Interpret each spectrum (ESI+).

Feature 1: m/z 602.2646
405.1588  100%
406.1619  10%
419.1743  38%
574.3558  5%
Unassigned. tR 319 s.

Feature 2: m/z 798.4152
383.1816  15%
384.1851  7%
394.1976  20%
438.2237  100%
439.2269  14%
Not annotated. tR 319 s.

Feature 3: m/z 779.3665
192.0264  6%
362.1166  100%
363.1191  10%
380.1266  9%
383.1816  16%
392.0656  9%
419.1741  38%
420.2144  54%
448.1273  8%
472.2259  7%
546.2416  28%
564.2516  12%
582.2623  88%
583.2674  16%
No confident match or formula. tR 320 s.

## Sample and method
Sample origin: Alternaria
Instrument: Q Exactive
Preparation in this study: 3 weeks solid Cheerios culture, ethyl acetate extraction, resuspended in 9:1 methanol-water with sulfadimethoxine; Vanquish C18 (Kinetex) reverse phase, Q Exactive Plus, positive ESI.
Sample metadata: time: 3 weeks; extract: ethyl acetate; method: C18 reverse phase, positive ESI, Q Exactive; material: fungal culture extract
Dataset: Chemical and Genetic Fungal Diversity
